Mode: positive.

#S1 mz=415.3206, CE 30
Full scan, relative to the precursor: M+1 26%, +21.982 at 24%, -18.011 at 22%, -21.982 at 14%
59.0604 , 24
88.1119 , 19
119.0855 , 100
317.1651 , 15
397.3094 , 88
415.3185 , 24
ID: The ion is C27H43O3+. (p = 0.95). Eluted at 257 s.
Structure candidates for C27H42O3 [M+H]+, most likely first: delta7-Dafachronic acid, CC(CCCC(C)C1CCC2C3=CCC4CC(=O)CCC4(C)C3CCC21C)C(=O)O: 0.16; not listed: 0.84

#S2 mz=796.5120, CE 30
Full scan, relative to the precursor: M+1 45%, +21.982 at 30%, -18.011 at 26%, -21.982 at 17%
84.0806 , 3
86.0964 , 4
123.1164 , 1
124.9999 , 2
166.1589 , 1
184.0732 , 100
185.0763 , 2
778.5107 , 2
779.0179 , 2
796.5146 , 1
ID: The ion is C43H75NO10P+. (p = 0.98). Eluted at 258 s.
Structure candidates for C43H75NO10P [M]+, most likely first: CCCc1cc(C)c(CCCCCCCCC(=O)OCC(COP(=O)(O)OCC[N+](C)(C)C)OC(=O)CCCCCCCCc2oc(CCC)c(C)c2C)o1 (in silico): 0.06; CCCc1cc(C)c(CCCCCCCCC(=O)OC(COC(=O)CCCCCCCCc2oc(CCC)c(C)c2C)COP(=O)(O)OCC[N+](C)(C)C)o1 (in silico): 0.05; not listed: 0.89

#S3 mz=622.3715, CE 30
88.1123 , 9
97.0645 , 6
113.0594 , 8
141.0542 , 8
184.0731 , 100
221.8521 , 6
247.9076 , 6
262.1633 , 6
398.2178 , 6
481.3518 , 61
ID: The ion is C30H57NO10P+. (p = 0.99). Eluted at 260 s.

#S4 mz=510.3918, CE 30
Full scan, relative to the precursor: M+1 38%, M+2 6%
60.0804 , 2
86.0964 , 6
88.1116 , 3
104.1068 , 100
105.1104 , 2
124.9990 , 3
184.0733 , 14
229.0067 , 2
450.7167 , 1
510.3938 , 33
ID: [M+H]+ of LPC O-18:0, C26H56NO6P; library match, given at the level the spectrum supports. Eluted at 263 s.

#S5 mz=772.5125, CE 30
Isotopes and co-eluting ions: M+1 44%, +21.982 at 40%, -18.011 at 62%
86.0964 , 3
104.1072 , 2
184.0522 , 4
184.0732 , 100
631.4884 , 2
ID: [M+H]+ of PS 35:3, C41H74NO10P. (p = 0.95). Eluted at 271 s.

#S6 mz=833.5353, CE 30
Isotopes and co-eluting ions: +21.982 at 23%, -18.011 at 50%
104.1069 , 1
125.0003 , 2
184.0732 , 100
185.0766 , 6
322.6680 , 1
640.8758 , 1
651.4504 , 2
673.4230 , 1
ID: Unassigned. Eluted at 271 s.

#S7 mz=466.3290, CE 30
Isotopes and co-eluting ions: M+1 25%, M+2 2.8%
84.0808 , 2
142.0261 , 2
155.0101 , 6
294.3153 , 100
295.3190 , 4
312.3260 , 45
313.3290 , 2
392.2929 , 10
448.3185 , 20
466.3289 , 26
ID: The ion is C23H49NO6P+. (p = 1.00). Eluted at 272 s.

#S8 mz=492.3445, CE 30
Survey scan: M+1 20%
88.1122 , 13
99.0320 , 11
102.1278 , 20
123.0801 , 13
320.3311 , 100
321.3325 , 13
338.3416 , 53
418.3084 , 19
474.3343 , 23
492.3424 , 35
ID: The ion is C25H51NO6P+. (p = 1.00). Eluted at 272 s.

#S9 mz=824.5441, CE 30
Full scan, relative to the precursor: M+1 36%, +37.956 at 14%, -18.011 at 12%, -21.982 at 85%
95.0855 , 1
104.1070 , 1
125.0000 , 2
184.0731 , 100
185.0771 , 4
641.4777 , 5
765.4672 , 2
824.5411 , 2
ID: The ion is C45H79NO10P+. Likely class: Glycerophospholipids. (p = 1.00). Eluted at 275 s.

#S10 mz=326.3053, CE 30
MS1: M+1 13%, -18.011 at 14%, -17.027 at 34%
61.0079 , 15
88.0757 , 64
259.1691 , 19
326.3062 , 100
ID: The ion is C20H40NO2+. (p = 0.98). Eluted at 276 s.
Structure candidates, most likely first: 1-morpholin-4-ylhexadecan-1-one, CCCCCCCCCCCCCCCC(=O)N1CCOCC1 as [M+H]+: 0.07; N,N-bis(2-hydroxyethyl)hexadecanamide, CCCCCCCCCCCCCCCC(=O)N(CCO)CCO as [M+H-H2O]+: 0.04; not listed: 0.89

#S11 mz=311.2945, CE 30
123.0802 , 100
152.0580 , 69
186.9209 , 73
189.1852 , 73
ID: The ion is C20H39O2+. (p = 0.95). Eluted at 276 s.
Structure candidates for C20H38O2 [M+H]+, most likely first: oleyl acetate, CCCCCCCCC=CCCCCCCCCOC(C)=O: 0.14; not listed: 0.86

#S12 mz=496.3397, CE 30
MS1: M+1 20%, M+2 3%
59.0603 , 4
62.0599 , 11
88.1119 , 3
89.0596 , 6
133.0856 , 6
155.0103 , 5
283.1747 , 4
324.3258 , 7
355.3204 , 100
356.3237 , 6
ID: lysophosphatidylethanolamine; LPE 19:0; C24H50NO7P; [M+H]+. Eluted at 276 s.

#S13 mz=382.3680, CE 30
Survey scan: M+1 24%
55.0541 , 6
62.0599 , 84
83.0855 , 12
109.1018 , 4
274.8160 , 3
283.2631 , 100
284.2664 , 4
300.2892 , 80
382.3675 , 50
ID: Fragments are those of a N-acylethanolamine. Mass fits NAE 22:1, C24H47NO2, as [M+H]+. Eluted at 277 s.

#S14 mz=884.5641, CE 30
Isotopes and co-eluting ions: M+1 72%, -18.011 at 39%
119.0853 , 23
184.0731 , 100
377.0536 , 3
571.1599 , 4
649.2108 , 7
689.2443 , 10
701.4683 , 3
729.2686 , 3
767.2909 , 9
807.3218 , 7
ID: Not annotated. Eluted at 278 s.

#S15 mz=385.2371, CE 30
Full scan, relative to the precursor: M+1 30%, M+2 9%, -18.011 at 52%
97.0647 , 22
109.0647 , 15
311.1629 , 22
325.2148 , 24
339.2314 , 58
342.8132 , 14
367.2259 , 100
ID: Ion C24H33O4+, likely [M+H]+ of C24H32O4; structure open. (p = 0.89). Eluted at 280 s.

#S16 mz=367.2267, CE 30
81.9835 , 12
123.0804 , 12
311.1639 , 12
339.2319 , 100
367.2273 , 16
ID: The ion is C24H31O3+. (p = 0.91). Eluted at 282 s.
Structure candidates for C24H32O4 [M+H-H2O]+, most likely first: 2,2-bis(3-tert-butyl-4-hydroxyphenyl)butanoic acid, CCC(C(=O)O)(c1ccc(O)c(C(C)(C)C)c1)c1ccc(O)c(C(C)(C)C)c1: 0.07; 2,2-bis(3-tert-butyl-4-hydroxy-5-methylphenyl)acetic acid, Cc1cc(C(C(=O)O)c2cc(C)c(O)c(C(C)(C)C)c2)cc(C(C)(C)C)c1O: 0.04; not listed: 0.89

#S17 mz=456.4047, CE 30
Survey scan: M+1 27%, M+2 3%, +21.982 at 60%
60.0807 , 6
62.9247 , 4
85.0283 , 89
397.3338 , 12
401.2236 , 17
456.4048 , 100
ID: The ion is C27H54NO4+. Likely class: Fatty Acyls. (p = 0.99). Eluted at 283 s.

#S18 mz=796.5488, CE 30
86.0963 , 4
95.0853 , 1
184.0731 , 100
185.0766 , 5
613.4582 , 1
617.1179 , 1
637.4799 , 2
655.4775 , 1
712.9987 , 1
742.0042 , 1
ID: Ion C44H79NO9P+, likely [M+H]+ of C44H78NO9P; structure open. Likely class: Glycerophospholipids. (p = 0.95). Eluted at 287 s.

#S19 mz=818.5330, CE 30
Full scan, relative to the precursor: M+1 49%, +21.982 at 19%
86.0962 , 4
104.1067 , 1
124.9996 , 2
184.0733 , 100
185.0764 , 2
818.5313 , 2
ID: [M+H]+ of PC 38:8;O, C46H76NO9P. (p = 0.94). Eluted at 287 s.

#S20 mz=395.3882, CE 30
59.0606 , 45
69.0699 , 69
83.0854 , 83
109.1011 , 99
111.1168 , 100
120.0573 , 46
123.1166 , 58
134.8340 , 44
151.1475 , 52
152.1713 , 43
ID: The ion is C26H51O2+. (p = 0.98). Eluted at 291 s.

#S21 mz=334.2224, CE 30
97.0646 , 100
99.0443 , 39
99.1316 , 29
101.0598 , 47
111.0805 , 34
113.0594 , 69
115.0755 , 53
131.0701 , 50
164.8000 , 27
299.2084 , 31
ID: The ion is C16H32NO6+. (p = 0.96). Eluted at 292 s.

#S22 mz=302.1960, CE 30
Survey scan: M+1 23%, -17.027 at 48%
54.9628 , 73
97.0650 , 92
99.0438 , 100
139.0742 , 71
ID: The ion is C15H28NO5+. (p = 0.97). Eluted at 292 s.

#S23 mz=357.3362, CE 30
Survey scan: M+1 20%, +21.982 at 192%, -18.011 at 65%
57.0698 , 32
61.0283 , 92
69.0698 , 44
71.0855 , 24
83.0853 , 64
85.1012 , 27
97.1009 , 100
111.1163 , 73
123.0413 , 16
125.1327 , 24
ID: Ion C22H45O3+, likely [M+H]+ of C22H44O3; structure open. (p = 0.98). Eluted at 295 s.
Structure candidates for C22H44O3 [M+H]+, most likely first: 20-hydroxyicosyl acetate, CC(=O)OCCCCCCCCCCCCCCCCCCCCO: 0.23; not listed: 0.77

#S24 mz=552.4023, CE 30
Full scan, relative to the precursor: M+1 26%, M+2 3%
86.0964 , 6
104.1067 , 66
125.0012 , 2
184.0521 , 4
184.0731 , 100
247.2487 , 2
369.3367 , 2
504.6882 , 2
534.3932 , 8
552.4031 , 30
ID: Lipid: LPC 20:0 (C28H58NO7P, [M+H]+). Eluted at 295 s.

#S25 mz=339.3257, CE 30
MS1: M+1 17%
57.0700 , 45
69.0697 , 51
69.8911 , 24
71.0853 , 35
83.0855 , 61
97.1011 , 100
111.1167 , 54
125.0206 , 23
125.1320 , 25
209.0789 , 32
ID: The ion is C22H43O2+. (p = 1.00). Eluted at 295 s.

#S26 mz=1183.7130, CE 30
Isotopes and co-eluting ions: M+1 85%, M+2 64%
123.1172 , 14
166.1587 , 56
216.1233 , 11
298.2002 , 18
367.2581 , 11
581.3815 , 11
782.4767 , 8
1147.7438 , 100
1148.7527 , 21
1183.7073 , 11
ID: Not annotated. Eluted at 296 s.

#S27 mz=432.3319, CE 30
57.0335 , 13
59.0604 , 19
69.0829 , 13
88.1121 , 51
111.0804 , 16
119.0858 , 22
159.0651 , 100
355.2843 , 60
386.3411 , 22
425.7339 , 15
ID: The ion is C23H46NO6+. (p = 0.98). Eluted at 296 s.

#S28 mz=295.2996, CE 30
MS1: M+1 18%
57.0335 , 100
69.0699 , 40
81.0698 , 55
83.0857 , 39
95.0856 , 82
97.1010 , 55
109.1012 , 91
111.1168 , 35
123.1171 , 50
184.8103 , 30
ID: The ion is C20H39O+. (p = 0.99). Eluted at 296 s.

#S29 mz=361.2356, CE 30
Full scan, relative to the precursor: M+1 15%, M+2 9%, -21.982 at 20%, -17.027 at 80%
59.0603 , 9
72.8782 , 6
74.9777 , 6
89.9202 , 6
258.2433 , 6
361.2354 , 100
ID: No confident match or formula. Eluted at 300 s.

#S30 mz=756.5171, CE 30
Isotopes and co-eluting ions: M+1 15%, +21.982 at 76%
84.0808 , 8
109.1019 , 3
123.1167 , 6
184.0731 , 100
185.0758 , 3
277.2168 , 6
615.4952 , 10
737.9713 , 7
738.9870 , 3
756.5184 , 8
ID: The ion is C41H75NO9P+. Likely class: Glycerophospholipids. (p = 0.95). Eluted at 302 s.

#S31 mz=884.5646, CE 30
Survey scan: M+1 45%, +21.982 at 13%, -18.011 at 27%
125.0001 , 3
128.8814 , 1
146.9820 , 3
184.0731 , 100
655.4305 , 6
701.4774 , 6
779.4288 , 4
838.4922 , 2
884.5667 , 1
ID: Not annotated. Eluted at 303 s.

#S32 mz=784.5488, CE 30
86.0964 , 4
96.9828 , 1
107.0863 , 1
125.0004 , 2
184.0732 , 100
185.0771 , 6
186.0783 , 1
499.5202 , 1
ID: Ion formula probably C43H79NO9P+. Eluted at 303 s.

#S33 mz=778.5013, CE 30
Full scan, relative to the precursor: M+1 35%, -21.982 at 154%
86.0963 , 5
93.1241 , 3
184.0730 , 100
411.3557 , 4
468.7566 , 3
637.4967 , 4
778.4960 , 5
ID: The ion is C41H74NNaO9P+. Another ion of the same compound would help confirm this. (p = 0.91). Eluted at 303 s.

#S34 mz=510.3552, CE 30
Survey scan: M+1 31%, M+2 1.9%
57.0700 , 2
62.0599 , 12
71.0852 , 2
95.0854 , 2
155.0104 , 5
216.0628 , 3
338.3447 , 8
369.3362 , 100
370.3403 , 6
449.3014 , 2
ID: Fragments are those of a lysophosphatidylethanolamine. Mass fits LPE 20:0, C25H52NO7P, as [M+H]+. Eluted at 306 s.

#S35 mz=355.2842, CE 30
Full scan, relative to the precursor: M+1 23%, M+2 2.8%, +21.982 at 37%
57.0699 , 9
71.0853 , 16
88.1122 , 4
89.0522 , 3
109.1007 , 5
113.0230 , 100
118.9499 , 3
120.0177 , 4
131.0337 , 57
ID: Ion C21H39O4+, likely [M+H]+ of C21H38O4; structure open. (p = 0.98). Eluted at 311 s.

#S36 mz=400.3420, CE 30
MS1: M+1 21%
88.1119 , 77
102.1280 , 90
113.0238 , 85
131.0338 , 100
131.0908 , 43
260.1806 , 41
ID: The ion is C23H46NO4+. (p = 0.96). Eluted at 313 s.

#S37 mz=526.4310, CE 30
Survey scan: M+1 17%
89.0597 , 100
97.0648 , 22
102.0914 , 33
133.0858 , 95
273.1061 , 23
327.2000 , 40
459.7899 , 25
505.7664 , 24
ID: The ion is C27H60NO8+. Likely class: Organooxygen compounds. (p = 0.98). Eluted at 314 s.

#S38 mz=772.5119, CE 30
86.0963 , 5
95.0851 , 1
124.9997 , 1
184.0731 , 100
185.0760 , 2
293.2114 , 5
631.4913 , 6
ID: The ion is C41H75NO10P+. (p = 0.99). Eluted at 317 s.

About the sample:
Sample origin: Caenorhabditis elegans
Instrument: Thermo Orbitrap ID-X Tribrid
Genotype: wild type
Material: whole worms (day 1 adults)
Time: day 1 adult
Method: positive mode lipidomics, C18
Medium: NGM plates with OP50, 51 mM NaCl
Sample: sample source: C.Elegans tissue
Title: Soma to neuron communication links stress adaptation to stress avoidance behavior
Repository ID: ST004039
